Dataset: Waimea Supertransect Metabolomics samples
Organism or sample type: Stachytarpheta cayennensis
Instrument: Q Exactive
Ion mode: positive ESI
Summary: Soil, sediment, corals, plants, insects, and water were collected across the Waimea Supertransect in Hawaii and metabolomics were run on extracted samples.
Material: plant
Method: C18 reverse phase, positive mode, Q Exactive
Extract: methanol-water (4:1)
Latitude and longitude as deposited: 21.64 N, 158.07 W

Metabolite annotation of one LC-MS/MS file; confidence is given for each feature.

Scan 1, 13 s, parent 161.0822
78.0345 / 393 (C5H4N+);
79.0297 / 1354 (C4H3N2+);
92.0500 / 1162 (C6H6N+);
93.0453 / 6567 (C5H5N2+);
94.0405 / 393 (C4H4N3+);
94.0530 / 425;
95.0609 / 1841 (C5H7N2+);
96.0449 / 2695;
105.0452 / 403 (C6H5N2+);
107.0608 / 673 (C6H7N2+);
108.0560 / 733 (C5H6N3+);
111.0556 / 969;
119.0607 / 2196 (C7H7N2+);
120.0559 / 9644 (C6H6N3+);
121.0637 / 2986 (C6H7N3+•);
134.0714 / 2074 (C7H8N3+);
136.0506 / 477;
161.0822 / 10000 (precursor)
Assignment: The ion is C8H9N4+.

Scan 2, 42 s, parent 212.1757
152.1434 / 4189 (C10H18N+);
170.1540 / 10000 (C10H20NO+);
212.1758 / 7798 (precursor)
Assignment: The ion is C11H22N3O+.

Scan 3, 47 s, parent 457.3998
88.0762 / 330 (C4H10NO+);
112.0761 / 457 (C6H10NO+);
116.0709 / 4077 (C5H10NO2+);
158.0813 / 1630 (C7H12NO3+);
380.3159 / 1112 (C23H42NO3+);
398.3266 / 2117 (C23H44NO4+);
457.4000 / 10000 (precursor)
Assignment: The ion is C26H53N2O4+.

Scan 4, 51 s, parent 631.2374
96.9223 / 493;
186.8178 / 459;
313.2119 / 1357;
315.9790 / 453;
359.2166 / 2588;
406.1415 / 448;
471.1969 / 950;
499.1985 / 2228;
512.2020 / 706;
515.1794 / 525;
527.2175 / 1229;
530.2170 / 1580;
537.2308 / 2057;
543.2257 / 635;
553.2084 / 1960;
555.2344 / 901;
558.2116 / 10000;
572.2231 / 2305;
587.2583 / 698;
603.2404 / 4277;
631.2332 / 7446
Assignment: No annotation.

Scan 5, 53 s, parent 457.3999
88.0763 / 312 (C4H10NO+);
112.0760 / 478 (C6H10NO+);
116.0709 / 4075 (C5H10NO2+);
158.0812 / 1780 (C7H12NO3+);
380.3159 / 1122 (C23H42NO3+);
398.3266 / 2072 (C23H44NO4+);
457.4000 / 10000 (precursor)
Assignment: The ion is C26H53N2O4+.

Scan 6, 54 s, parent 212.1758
152.1434 / 4348 (C10H18N+);
170.1540 / 10000 (C10H20NO+);
212.1757 / 7578 (precursor)
Assignment: The ion is C11H22N3O+.

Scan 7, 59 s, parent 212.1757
152.1434 / 4314 (C10H18N+);
170.1540 / 10000 (C10H20NO+);
212.1758 / 8066 (precursor)
Assignment: C11H22N3O+; most likely C11H21N3O as [M+H]+. No structure assigned.

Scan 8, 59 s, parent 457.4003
88.0763 / 357 (C4H10NO+);
112.0759 / 587 (C6H10NO+);
116.0709 / 4465 (C5H10NO2+);
158.0812 / 1721 (C7H12NO3+);
380.3158 / 1010 (C23H42NO3+);
398.3264 / 2115 (C23H44NO4+);
457.3999 / 10000 (precursor)
Assignment: The ion is C26H53N2O4+.

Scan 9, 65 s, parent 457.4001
88.0762 / 333 (C4H10NO+);
112.0760 / 486 (C6H10NO+);
116.0708 / 4270 (C5H10NO2+);
158.0812 / 1666 (C7H12NO3+);
380.3156 / 1077;
398.3264 / 2198 (C23H44NO4+);
457.3998 / 10000 (precursor)
Assignment: The ion is C26H53N2O4+.

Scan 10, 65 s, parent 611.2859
407.2250 / 162;
421.2392 / 786;
422.2449 / 114;
451.2126 / 620 (C27H31O6+);
465.2281 / 1442 (C28H33O6+);
466.2349 / 296 (C26H32N3O5+);
479.2435 / 457 (C29H35O6+);
493.2594 / 324;
494.2676 / 601;
523.2339 / 234 (C31H31N4O4+);
537.2490 / 604;
538.2574 / 1947 (C32H34N4O4+•);
551.2643 / 380;
565.2806 / 756;
567.2968 / 2808 (C34H39N4O4+);
611.2863 / 10000 (precursor)
Assignment: C35H39N4O6+; most likely C35H38N4O6 as [M+H]+. No structure assigned. Likely class: Tetrapyrroles and derivatives.
Possible structures for C35H38N4O6 [M+H]+ (probability): CCC1=C(C)C2=NC1=CC1=NC(=C(CC(=O)OC)C3=NC(=CC4=NC(=C2)C(CC)=C4C)C(C)C3CCC(=O)O)C(C(=O)O)=C1C (in silico) 0.06; CCC1c2cc3[nH]c4c(c3C)C(=O)C(C(=O)O)c4c3nc(cc4[nH]c(cc(n2)C1C)c(C(C)=O)c4C)C(C)C3CCC(=O)OC 0.06; none of these 0.88

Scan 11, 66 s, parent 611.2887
407.2238 / 158;
421.2386 / 900;
435.2544 / 120;
451.2103 / 457 (C25H29N3O5+•);
465.2286 / 1571;
466.2382 / 375;
476.2596 / 121 (C33H34NO2+);
479.2438 / 475 (C29H35O6+);
493.2614 / 317;
494.2686 / 526;
507.2773 / 142;
523.2344 / 242 (C31H31N4O4+);
537.2514 / 553 (C32H33N4O4+);
538.2573 / 1824 (C32H34N4O4+•);
551.2667 / 382 (C33H35N4O4+);
565.2809 / 679 (C34H37N4O4+);
567.2972 / 2861 (C34H39N4O4+);
579.2643 / 128 (C34H35N4O5+);
611.2864 / 10000 (precursor)
Assignment: C35H39N4O6+; most likely C35H38N4O6 as [M+H]+. No structure assigned. Likely class: Tetrapyrroles and derivatives.
Possible structures for C35H38N4O6 [M+H]+ (probability): CCC1=C(C)C2=NC1=CC1=NC(=C(CC(=O)OC)C3=NC(=CC4=NC(=C2)C(CC)=C4C)C(C)C3CCC(=O)O)C(C(=O)O)=C1C (in silico) 0.06; CCC1c2cc3[nH]c4c(c3C)C(=O)C(C(=O)O)c4c3nc(cc4[nH]c(cc(n2)C1C)c(C(C)=O)c4C)C(C)C3CCC(=O)OC 0.06; none of these 0.88

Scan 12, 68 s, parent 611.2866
421.2378 / 897;
422.2480 / 142;
435.2571 / 182;
451.2114 / 621;
465.2285 / 1617;
466.2357 / 265 (C26H32N3O5+);
479.2415 / 481 (C27H33N3O5+•);
493.2605 / 264;
494.2675 / 545;
523.2329 / 246;
533.7734 / 122;
535.2726 / 171 (C33H35N4O3+);
537.2499 / 645 (C32H33N4O4+);
538.2572 / 1958 (C32H34N4O4+•);
551.2646 / 388;
565.2809 / 804 (C34H37N4O4+);
567.2973 / 3027 (C34H39N4O4+);
611.2862 / 10000 (precursor)
Assignment: C35H39N4O6+; most likely C35H38N4O6 as [M+H]+. No structure assigned. Likely class: Tetrapyrroles and derivatives.
Possible structures for C35H38N4O6 [M+H]+ (probability): CCC1=C(C)C2=NC1=CC1=NC(=C(CC(=O)OC)C3=NC(=CC4=NC(=C2)C(CC)=C4C)C(C)C3CCC(=O)O)C(C(=O)O)=C1C (in silico) 0.06; CCC1c2cc3[nH]c4c(c3C)C(=O)C(C(=O)O)c4c3nc(cc4[nH]c(cc(n2)C1C)c(C(C)=O)c4C)C(C)C3CCC(=O)OC 0.06; none of these 0.88

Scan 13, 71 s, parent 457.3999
88.0763 / 320 (C4H10NO+);
112.0761 / 467 (C6H10NO+);
116.0709 / 4116 (C5H10NO2+);
158.0813 / 1641 (C7H12NO3+);
380.3159 / 1076 (C23H42NO3+);
398.3267 / 2152 (C23H44NO4+);
457.4000 / 10000 (precursor)
Assignment: The ion is C26H53N2O4+.

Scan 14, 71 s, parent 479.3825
81.0709 / 244 (C6H9+);
93.0709 / 253 (C7H9+);
95.0861 / 382 (C7H11+);
112.0760 / 311 (C6H10NO+);
116.0710 / 3162 (C5H10NO2+);
158.0811 / 2009 (C7H12NO3+);
170.9699 / 354;
297.7292 / 309;
363.0323 / 334;
402.3038 / 506;
420.3090 / 2302 (C23H43NNaO4+);
479.3843 / 10000 (precursor)
Assignment: The ion is C26H52N2NaO4+. Another ion of the same compound would help confirm this.

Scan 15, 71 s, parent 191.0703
95.0497 / 485 (C6H7O+);
103.0547 / 488 (C8H7+);
119.0858 / 778 (C9H11+);
131.0493 / 1689 (C9H7O+);
159.0442 / 10000 (C10H7O2+);
191.0704 / 7847 (precursor)
Assignment: The ion is C11H11O3+.

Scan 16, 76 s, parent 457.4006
80.9480 / 202;
88.0758 / 231 (C4H10NO+);
112.0761 / 328 (C6H10NO+);
116.0708 / 3384 (C5H10NO2+);
158.0813 / 1503 (C7H12NO3+);
282.2831 / 273;
380.3145 / 976;
398.3273 / 2251 (C23H44NO4+);
457.4000 / 10000 (precursor)
Assignment: The ion is C26H53N2O4+.

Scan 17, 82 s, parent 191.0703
95.0497 / 472 (C6H7O+);
103.0546 / 562 (C8H7+);
119.0858 / 778 (C9H11+);
131.0493 / 1716 (C9H7O+);
149.9612 / 674;
159.0441 / 10000 (C10H7O2+);
191.0703 / 8359 (precursor)
Assignment: The ion is C11H11O3+.

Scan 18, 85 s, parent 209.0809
84.9603 / 5723;
85.9637 / 845;
91.0548 / 492 (C7H7+);
93.0704 / 1438 (C7H9+);
102.9708 / 529;
105.0704 / 590 (C8H9+);
107.0498 / 577 (C7H7O+);
121.0651 / 2263 (C8H9O+);
125.9865 / 986;
126.9899 / 622;
131.0494 / 1478 (C9H7O+);
135.0439 / 1288 (C8H7O2+);
143.9971 / 524;
145.0004 / 448;
149.0598 / 9971 (C9H9O2+);
159.0439 / 1561 (C10H7O2+);
177.0547 / 10000 (C10H9O3+);
191.0702 / 2179 (C11H11O3+);
195.0654 / 4192 (C10H11O4+);
209.0811 / 3130 (precursor)
Assignment: The ion is C11H13O4+.

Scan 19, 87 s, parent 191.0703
95.0496 / 429 (C6H7O+);
103.0547 / 478 (C8H7+);
119.0858 / 759 (C9H11+);
131.0493 / 1869 (C9H7O+);
149.9612 / 712;
159.0441 / 10000 (C10H7O2+);
191.0703 / 8369 (precursor)
Assignment: The ion is C11H11O3+.

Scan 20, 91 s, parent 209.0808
84.9604 / 2637;
91.0546 / 523 (C7H7+);
93.0705 / 1081 (C7H9+);
103.0548 / 400 (C8H7+);
107.0495 / 473 (C7H7O+);
121.0652 / 2502 (C8H9O+);
131.0493 / 1857 (C9H7O+);
133.0652 / 409 (C9H9O+);
134.0367 / 466;
135.0441 / 1267 (C8H7O2+);
149.0598 / 8647 (C9H9O2+);
159.0440 / 1510 (C10H7O2+);
177.0547 / 10000 (C10H9O3+);
191.0700 / 1917;
195.0653 / 3884 (C10H11O4+);
209.0809 / 3091 (precursor)
Assignment: The ion is C11H13O4+.

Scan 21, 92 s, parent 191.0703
95.0497 / 432 (C6H7O+);
103.0546 / 504 (C8H7+);
119.0858 / 764 (C9H11+);
131.0493 / 1865 (C9H7O+);
149.9611 / 707;
159.0441 / 10000 (C10H7O2+);
191.0703 / 8218 (precursor)
Assignment: The ion is C11H11O3+.

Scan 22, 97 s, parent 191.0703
103.0546 / 533 (C8H7+);
119.0858 / 760 (C9H11+);
131.0493 / 1794 (C9H7O+);
149.9611 / 687;
159.0441 / 10000 (C10H7O2+);
191.0703 / 8389 (precursor)
Assignment: The ion is C11H11O3+.
